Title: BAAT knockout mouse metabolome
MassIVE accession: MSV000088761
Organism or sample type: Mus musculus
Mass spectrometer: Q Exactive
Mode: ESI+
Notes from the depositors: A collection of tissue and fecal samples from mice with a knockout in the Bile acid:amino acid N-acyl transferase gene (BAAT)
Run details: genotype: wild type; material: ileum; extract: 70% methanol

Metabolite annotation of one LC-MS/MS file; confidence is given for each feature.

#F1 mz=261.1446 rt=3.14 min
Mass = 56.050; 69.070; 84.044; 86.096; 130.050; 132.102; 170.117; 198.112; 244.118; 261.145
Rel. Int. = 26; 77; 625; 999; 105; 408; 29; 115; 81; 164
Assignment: Putatively gamma-Glutamylleucine (C11H20N2O5, [M+H]+): CC(C)CC(NC(=O)CCC(N)C(=O)O)C(=O)O A positional isomer or stereoisomer could give the same spectrum. Class: Organic acids and derivatives > Carboxylic acids and derivatives.
Fragment ions: 56.050 C3H6N+; 84.044 C4H6NO+; 86.096 C5H12N+; 130.050 C5H8NO3+; 132.102 C6H14NO2+; 170.117 C9H16NO2+; 198.112 C10H16NO3+; 244.118 C11H18NO5+; 261.145 C11H21N2O5+ (precursor)

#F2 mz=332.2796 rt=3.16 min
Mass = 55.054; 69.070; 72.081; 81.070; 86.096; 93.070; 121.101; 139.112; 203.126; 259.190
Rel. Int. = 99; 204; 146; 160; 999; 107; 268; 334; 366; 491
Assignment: Ion formula C18H38NO4+; adduct and structure open. Likely class: Fatty Acyls. Confidence 1.00.
Fragment ions: 55.054 C4H7+; 69.070 C5H9+; 81.070 C6H9+; 93.070 C7H9+; 121.101 C9H13+; 139.112 C9H15O+; 259.190 C14H27O4+

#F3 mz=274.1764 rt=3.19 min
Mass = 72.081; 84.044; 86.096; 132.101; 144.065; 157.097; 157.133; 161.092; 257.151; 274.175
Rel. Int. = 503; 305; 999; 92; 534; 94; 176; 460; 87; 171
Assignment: C12H24N3O4+; most likely C12H23N3O4 as [M+H]+. No structure assigned. Likely class: Carboxylic acids and derivatives. Confidence 0.95.
Fragment ions: 72.081 C4H10N+; 84.044 C4H6NO+; 86.096 C5H12N+; 132.101 C6H14NO2+; 144.065 C6H10NO3+; 157.097 C7H13N2O2+; 157.133 C8H17N2O+; 161.092 C6H13N2O3+; 274.175 C12H24N3O4+ (precursor)
Chance of each structure for C12H23N3O4 [M+H]+: COC(=O)C(CCC(N)=O)NC(=O)C(N)CC(C)C (in silico) 13%; CCC(C)C(N)C(=O)NC(CCC(N)=O)C(=O)OC (in silico) 5%; none of these 82%

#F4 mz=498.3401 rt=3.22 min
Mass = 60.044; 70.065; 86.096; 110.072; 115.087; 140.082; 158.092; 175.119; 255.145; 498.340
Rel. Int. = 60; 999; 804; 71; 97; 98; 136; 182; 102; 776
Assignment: C23H44N7O5+; most likely C23H43N7O5 as [M+H]+. No structure assigned. Likely class: Polypeptides. Confidence 0.98.
Fragment ions: 60.044 C2H6NO+; 70.065 C4H8N+; 86.096 C5H12N+; 110.072 C5H8N3+; 115.087 C5H11N2O+; 140.082 C6H10N3O+; 158.092 C6H12N3O2+; 175.119 C6H15N4O2+; 255.145 C11H19N4O3+; 498.340 C23H44N7O5+ (precursor)

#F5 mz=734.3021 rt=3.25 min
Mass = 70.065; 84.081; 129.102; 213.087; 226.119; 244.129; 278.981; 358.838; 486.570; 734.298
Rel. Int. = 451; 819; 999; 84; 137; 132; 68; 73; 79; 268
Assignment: C29H48N7O13S+; most likely C29H47N7O13S as [M+H]+. No structure assigned. Likely class: Polypeptides. Confidence 0.90.
Fragment ions: 70.065 C4H8N+; 84.081 C5H10N+; 129.102 C6H13N2O+; 226.119 C10H16N3O3+; 244.129 C10H18N3O4+; 734.298 C29H48N7O13S+ (precursor)
Chance of each structure for C29H47N7O13S [M+H]+: CSCCC(NC(=O)C(CC(=O)O)NC(=O)C1CCCN1C(=O)C(CCC(=O)O)NC(=O)C(CCCCN)NC(=O)C(N)CC(=O)O)C(=O)O (in silico) 10%; CSCCC(NC(=O)C(CC(=O)O)NC(=O)C1CCCN1C(=O)C(CCC(=O)O)NC(=O)C(CC(=O)O)NC(=O)C(N)CCCCN)C(=O)O (in silico) 4%; none of these 86%
